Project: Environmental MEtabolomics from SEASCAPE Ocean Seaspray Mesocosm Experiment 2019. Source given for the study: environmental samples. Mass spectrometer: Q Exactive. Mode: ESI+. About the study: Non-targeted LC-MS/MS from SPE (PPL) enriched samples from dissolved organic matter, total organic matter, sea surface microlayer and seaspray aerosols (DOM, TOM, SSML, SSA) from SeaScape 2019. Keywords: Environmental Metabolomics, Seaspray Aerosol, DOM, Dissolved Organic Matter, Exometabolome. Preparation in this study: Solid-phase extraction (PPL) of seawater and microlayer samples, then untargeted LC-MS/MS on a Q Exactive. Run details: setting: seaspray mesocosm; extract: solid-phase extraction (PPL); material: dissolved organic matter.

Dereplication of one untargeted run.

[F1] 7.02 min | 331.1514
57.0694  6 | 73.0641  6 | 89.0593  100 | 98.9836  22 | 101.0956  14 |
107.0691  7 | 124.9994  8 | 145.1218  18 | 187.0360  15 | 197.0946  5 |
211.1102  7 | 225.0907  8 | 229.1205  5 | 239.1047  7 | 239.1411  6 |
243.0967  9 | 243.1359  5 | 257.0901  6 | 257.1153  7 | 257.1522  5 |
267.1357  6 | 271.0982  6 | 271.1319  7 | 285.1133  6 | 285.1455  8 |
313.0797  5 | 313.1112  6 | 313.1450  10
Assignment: C12H28O8P+; most likely C12H27O8P as [M+H]+. No structure assigned. Likely class: Organic phosphoric acids and derivatives.
Structure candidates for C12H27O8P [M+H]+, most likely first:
CCCCOCCOCCOP(=O)(O)OCCOCCO (in silico) (19%)
CCCCOCCOCCOCCOCCOP(=O)(O)O (3%)
not listed (78%)

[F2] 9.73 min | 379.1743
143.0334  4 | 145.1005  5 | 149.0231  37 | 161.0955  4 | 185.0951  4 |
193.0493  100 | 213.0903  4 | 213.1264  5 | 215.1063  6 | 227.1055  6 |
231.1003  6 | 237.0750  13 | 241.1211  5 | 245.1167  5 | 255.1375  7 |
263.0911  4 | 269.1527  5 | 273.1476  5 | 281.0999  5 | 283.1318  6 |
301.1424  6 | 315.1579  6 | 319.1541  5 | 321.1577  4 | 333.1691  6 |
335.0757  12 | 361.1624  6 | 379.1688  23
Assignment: C20H27O7+; most likely C20H26O7 as [M+H]+. No structure assigned.

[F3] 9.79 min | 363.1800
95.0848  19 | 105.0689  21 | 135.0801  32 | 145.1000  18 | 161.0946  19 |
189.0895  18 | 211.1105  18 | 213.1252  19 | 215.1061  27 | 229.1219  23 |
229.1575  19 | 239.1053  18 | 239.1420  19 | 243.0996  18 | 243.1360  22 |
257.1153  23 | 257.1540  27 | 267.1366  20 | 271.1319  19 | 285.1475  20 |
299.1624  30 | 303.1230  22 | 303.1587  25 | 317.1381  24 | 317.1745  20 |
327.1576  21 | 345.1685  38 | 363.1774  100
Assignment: C20H27O6+; most likely C20H26O6 as [M+H]+. No structure assigned.

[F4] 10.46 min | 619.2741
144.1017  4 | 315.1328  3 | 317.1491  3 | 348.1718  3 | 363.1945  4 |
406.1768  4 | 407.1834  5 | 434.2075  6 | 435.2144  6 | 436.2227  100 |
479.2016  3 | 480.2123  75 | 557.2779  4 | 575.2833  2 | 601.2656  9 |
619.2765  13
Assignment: C33H39N4O8+; most likely C33H38N4O8 as [M+H]+. No structure assigned. Likely class: Tetrapyrroles and derivatives.

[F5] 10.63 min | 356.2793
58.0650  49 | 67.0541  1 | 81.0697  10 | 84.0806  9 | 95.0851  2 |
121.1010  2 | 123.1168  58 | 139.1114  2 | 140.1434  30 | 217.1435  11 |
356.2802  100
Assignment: Composition C20H38NO4+; not identified further.

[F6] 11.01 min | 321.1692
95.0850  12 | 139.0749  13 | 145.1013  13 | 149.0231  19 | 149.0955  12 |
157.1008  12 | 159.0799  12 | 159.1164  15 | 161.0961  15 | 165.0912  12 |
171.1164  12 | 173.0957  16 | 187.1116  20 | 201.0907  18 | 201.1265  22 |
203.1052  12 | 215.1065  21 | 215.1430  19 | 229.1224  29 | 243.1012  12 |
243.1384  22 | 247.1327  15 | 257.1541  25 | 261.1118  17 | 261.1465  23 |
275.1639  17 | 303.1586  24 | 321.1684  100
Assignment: Composition C18H25O5+; not identified further.

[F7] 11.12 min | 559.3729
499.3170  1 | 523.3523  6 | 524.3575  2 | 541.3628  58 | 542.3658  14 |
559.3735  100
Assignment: Ion formula probably C32H51N2O6+.
Structure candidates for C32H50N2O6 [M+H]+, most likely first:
CC1CC(C)CC(C)C(O)C(C#N)=CC=CCC(C2CCCC2C(=O)N2CCOCC2)OC(=O)CC(O)C(C)C1 (12%)
CC1(C)CC(C(CC(=O)O)NC(=O)CON=C2C=C3CCC4C(CCC5(C)C4CCC5(C)O)C3(C)CC2)CCO1 (4%)
not listed (84%)

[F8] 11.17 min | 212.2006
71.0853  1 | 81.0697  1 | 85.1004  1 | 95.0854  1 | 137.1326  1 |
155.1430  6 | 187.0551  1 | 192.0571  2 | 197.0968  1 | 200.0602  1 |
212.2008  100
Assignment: Composition C13H26NO+; not identified further.

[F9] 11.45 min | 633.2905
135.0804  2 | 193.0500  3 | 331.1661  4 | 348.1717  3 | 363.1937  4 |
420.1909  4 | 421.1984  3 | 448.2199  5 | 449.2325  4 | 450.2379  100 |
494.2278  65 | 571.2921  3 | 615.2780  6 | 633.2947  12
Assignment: C34H41N4O8+; most likely C34H40N4O8 as [M+H]+. No structure assigned.

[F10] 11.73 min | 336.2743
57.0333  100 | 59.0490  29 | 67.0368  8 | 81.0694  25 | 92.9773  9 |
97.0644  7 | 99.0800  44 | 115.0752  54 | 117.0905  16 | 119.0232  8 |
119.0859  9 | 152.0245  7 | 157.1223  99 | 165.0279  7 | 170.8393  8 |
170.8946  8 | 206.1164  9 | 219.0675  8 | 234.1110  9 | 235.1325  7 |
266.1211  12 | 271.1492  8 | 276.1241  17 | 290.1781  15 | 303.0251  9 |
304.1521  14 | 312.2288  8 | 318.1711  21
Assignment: C17H38NO5+; most likely C17H34O5 as [M+NH4]+. No structure assigned.

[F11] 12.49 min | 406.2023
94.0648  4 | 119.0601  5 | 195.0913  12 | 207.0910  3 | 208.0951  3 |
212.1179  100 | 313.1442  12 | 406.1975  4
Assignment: Composition C26H24N5+; not identified further.

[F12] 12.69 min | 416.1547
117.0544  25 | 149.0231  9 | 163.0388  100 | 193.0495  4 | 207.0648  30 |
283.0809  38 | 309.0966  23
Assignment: C18H26NO10+; most likely C18H22O10 as [M+NH4]+. No structure assigned.

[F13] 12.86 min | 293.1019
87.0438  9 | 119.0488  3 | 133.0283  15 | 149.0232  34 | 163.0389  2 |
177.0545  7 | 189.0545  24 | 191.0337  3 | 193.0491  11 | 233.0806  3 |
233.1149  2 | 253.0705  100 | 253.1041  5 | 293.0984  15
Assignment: Composition C15H17O6+; not identified further.

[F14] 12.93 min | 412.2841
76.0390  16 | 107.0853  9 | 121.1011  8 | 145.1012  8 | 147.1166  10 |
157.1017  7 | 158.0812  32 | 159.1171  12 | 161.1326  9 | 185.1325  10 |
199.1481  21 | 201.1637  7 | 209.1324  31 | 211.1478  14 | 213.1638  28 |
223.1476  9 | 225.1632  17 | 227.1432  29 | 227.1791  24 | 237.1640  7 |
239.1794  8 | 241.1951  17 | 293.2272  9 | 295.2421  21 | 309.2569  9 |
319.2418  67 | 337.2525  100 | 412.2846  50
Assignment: Composition C26H38NO3+; not identified further. Likely class: Steroids and steroid derivatives.

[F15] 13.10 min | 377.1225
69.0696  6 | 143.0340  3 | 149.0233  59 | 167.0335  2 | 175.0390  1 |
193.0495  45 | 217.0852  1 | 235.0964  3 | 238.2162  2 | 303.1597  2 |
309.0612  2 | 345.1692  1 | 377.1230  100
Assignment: C19H21O8+; most likely C19H20O8 as [M+H]+. No structure assigned.

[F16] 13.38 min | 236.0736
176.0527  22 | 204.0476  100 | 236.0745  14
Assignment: C12H14NO2S+; most likely C12H13NO2S as [M+H]+. No structure assigned.

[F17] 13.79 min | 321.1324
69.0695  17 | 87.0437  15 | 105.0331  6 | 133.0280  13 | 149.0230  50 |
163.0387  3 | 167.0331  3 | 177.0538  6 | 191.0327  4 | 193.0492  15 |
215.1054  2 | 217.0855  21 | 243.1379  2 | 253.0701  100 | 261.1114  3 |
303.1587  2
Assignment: C17H21O6+; most likely C17H20O6 as [M+H]+. No structure assigned.

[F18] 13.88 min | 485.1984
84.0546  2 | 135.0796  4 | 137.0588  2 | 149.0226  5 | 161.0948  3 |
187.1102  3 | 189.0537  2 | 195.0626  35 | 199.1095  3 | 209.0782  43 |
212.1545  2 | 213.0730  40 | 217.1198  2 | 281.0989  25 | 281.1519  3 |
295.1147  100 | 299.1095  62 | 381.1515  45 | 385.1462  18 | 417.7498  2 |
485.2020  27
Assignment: C21H34NaO11+; most likely C21H34O11 as [M+Na]+. No structure assigned. Likely class: Carboxylic acids and derivatives.
Structure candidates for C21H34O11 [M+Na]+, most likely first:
COC(=O)CC(C)OC(=O)CC(C)OC(=O)CC(C)OC(=O)CC(C)OC(=O)CC(C)O (in silico) (23%)
not listed (77%)

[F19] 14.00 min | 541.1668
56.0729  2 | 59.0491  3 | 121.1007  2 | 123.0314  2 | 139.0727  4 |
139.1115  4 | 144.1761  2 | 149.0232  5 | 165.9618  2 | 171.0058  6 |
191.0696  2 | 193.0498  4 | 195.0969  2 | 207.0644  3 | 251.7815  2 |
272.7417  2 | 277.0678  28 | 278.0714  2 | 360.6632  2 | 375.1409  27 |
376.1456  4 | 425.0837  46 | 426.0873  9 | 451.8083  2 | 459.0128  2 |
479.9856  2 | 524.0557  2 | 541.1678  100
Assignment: C26H30NaO11+; most likely C26H30O11 as [M+Na]+. No structure assigned.

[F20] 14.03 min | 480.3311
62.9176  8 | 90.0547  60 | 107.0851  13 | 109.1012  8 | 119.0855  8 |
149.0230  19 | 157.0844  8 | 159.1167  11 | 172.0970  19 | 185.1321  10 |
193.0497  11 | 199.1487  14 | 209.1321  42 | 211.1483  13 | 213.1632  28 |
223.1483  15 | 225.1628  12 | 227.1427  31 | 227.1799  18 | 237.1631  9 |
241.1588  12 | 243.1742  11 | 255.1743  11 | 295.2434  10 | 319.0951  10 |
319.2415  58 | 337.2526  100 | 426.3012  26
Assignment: Tentative: Ala-CA (C27H45NO6, [M+H]+), C1C(O)CCC2(C)C1CC(O)C1C2CC(O)C2(C)C(C(C)CCC(=O)NC(C)C(=O)O)CCC12, or a close isomer.
